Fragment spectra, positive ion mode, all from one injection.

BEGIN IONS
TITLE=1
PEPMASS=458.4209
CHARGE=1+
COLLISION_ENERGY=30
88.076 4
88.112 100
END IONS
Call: The ion is C27H56NO4+. Estimated probability 0.93. Observed at 3.5 min.
Fragment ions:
  88.112 = C5H14N+

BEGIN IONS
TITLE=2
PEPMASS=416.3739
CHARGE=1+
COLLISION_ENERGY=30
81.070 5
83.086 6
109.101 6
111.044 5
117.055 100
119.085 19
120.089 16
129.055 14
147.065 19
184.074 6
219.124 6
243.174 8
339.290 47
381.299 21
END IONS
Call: The ion is C24H50NO4+. Estimated probability 1.00. Observed at 3.5 min.
Fragment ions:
  81.070 = C6H9+
  83.086 = C6H11+
  109.101 = C8H13+
  111.044 = C6H7O2+
  117.055 = C5H9O3+
  119.085 = C9H11+
  129.055 = C6H9O3+
  147.065 = C6H11O4+
  339.290 = C21H39O3+ (loss of C3H11NO)

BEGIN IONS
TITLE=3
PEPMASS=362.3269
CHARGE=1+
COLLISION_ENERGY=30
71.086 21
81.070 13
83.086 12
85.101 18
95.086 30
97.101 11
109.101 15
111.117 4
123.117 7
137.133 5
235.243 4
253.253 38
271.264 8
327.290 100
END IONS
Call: Tentative: MG 17:0 (C20H40O4, [M+NH4]+). Branching and the place of the chain on the backbone are not determined. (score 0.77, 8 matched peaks). Observed at 3.0 min.
Fragment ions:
  71.086 = C5H11+
  81.070 = C6H9+
  83.086 = C6H11+
  85.101 = C6H13+
  95.086 = C7H11+
  327.290 = C20H39O3+ (loss of H2O + NH3)

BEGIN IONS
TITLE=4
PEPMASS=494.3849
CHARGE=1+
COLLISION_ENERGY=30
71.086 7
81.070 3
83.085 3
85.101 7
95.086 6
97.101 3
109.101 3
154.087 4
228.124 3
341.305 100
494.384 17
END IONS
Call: Precursor ion composition C29H52NO5+; no structure assigned. Observed at 3.6 min.
Fragment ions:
  71.086 = C5H11+
  85.101 = C6H13+
  95.086 = C7H11+
  154.087 = C8H12NO2+
  341.305 = C21H41O3+ (loss of C8H11NO2)
  494.384 = C29H52NO5+ (precursor)

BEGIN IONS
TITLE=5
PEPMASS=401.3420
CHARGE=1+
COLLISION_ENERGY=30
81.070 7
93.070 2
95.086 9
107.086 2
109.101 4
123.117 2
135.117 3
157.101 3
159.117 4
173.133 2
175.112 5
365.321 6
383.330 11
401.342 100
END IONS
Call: [M+H]+ of 7-Oxocholesterol (C27H44O2); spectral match. CC(C)CCCC(C)C1CCC2C3C(=O)C=C4CC(O)CCC4(C)C3CCC12C. Observed at 3.4 min.
Fragment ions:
  81.070 = C6H9+
  93.070 = C7H9+
  95.086 = C7H11+
  107.086 = C8H11+
  109.101 = C8H13+
  157.101 = C12H13+
  159.117 = C12H15+
  173.133 = C13H17+
  175.112 = C12H15O+
  365.321 = C27H41+ (loss of 2 H2O)
  401.342 = C27H45O2+ (precursor)

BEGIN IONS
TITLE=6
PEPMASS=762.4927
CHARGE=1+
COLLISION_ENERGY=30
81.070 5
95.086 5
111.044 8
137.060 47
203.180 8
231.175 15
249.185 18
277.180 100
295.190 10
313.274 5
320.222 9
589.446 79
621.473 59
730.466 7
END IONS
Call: The ion is C39H73NO11P+. Another ion of the same compound would help confirm this. Estimated probability 0.95. Observed at 3.2 min.
Fragment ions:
  81.070 = C6H9+
  95.086 = C7H11+
  111.044 = C6H7O2+
  137.060 = C8H9O2+
  203.180 = C15H23+
  231.175 = C16H23O+
  249.185 = C16H25O2+
  277.180 = C17H25O3+
  295.190 = C17H27O4+
  313.274 = C19H37O3+
  320.222 = C19H30NO3+
  589.446 = C36H61O6+ (loss of C3H12NO5P)
  621.473 = C37H65O7+ (loss of C2H8NO4P)
  730.466 = C38H69NO10P+ (loss of CH4O)

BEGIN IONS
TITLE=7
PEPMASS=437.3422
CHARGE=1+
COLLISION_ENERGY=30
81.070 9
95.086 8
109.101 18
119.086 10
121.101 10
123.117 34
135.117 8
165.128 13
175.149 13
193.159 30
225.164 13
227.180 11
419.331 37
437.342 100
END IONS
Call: The ion is C30H45O2+. Estimated probability 0.99. Observed at 3.1 min.
Fragment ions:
  81.070 = C6H9+
  95.086 = C7H11+
  109.101 = C8H13+
  119.086 = C9H11+
  165.128 = C11H17O+
  175.149 = C13H19+
  193.159 = C13H21O+
  225.164 = C17H21+
  227.180 = C17H23+
  419.331 = C30H43O+ (loss of H2O)
  437.342 = C30H45O2+ (precursor)

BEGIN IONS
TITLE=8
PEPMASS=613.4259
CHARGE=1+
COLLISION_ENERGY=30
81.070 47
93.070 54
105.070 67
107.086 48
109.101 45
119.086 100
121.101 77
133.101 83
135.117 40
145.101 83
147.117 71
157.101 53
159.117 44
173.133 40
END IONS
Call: Tentative composition C41H57O4+. Estimated probability 0.72. Observed at 3.4 min.
Fragment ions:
  81.070 = C6H9+
  93.070 = C7H9+
  105.070 = C8H9+
  107.086 = C8H11+
  109.101 = C8H13+
  119.086 = C9H11+
  133.101 = C10H13+
  145.101 = C11H13+
  147.117 = C11H15+
  157.101 = C12H13+
  159.117 = C12H15+
  173.133 = C13H17+

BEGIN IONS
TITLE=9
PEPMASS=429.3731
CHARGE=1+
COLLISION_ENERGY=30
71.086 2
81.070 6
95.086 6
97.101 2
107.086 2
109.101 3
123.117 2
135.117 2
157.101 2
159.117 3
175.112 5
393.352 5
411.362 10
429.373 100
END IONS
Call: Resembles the [M+H]+ spectrum of 7-Oxocholesterol (CC(C)CCCC(C)C1CCC2C3C(=O)C=C4CC(O)CCC4(C)C3CCC12C, m/z 401.3414); the precursor differs by +C2H4. 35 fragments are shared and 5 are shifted. Formula C29H48O2, [M+H]+. The link is tentative. Observed at 3.7 min.
Fragment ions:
  81.070 = C6H9+
  95.086 = C7H11+
  97.101 = C7H13+
  107.086 = C8H11+
  109.101 = C8H13+
  157.101 = C12H13+
  159.117 = C12H15+
  175.112 = C12H15O+
  393.352 = C29H45+ (loss of 2 H2O)
  411.362 = C29H47O+ (loss of H2O)
  429.373 = C29H49O2+ (precursor)

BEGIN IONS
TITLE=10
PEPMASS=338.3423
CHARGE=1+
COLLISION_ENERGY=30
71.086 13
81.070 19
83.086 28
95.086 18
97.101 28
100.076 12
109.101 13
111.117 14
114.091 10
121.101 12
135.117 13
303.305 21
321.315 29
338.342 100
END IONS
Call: C22H43NO, seen as [M+H]+: FA 22:1 amide. The chain is known only by its carbons and double bonds. Observed at 3.7 min.
Fragment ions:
  71.086 = C5H11+
  81.070 = C6H9+
  83.086 = C6H11+
  95.086 = C7H11+
  97.101 = C7H13+
  100.076 = C5H10NO+
  109.101 = C8H13+
  111.117 = C8H15+
  114.091 = C6H12NO+
  303.305 = C22H39+ (loss of H2O + NH3)
  321.315 = C22H41O+ (loss of NH3)
  338.342 = C22H44NO+ (precursor)

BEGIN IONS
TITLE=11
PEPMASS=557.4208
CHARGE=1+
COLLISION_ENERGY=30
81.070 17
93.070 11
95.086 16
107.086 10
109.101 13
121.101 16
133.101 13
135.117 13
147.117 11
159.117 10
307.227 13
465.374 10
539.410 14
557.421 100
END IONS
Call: The ion is C35H57O5+. Estimated probability 0.91. Observed at 3.5 min.
Fragment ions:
  81.070 = C6H9+
  93.070 = C7H9+
  95.086 = C7H11+
  107.086 = C8H11+
  109.101 = C8H13+
  133.101 = C10H13+
  147.117 = C11H15+
  159.117 = C12H15+
  307.227 = C19H31O3+
  465.374 = C32H49O2+ (loss of C3H8O3)
  539.410 = C35H55O4+ (loss of H2O)
  557.421 = C35H57O5+ (precursor)

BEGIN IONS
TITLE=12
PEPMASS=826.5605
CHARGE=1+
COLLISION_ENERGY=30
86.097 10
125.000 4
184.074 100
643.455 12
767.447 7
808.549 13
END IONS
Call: The ion is C45H81NO10P+. Estimated probability 0.99. Observed at 3.2 min.
Fragment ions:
  86.097 = C5H12N+
  184.074 = C5H15NO4P+
  643.455 = C32H68O10P+ (loss of C13H13N)
  808.549 = C45H79NO9P+ (loss of H2O)
Possible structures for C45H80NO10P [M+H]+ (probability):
  0.11 CCCCCCCCCCCCCCCCC(=O)OC(COC(=O)CCCC=CCC1C=CC(=O)C1C=CC(O)CCCCC)COP(=O)([O-])OCC[N+](C)(C)C
  0.07 CCCCCCCCCCCCCCCCC(=O)OCC(COP(=O)([O-])OCC[N+](C)(C)C)OC(=O)CCCC=CCC1C=CC(=O)C1C=CC(O)CCCCC
  0.82 something else

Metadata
Species: Arabidopsis thaliana
Mass spectrometer: Thermo Q Exactive HF hybrid Orbitrap
Material: plant tissue
Method: lipidomics, CSH C18, positive mode
Project: Arabidopsis Nit1 knockout metabolomics
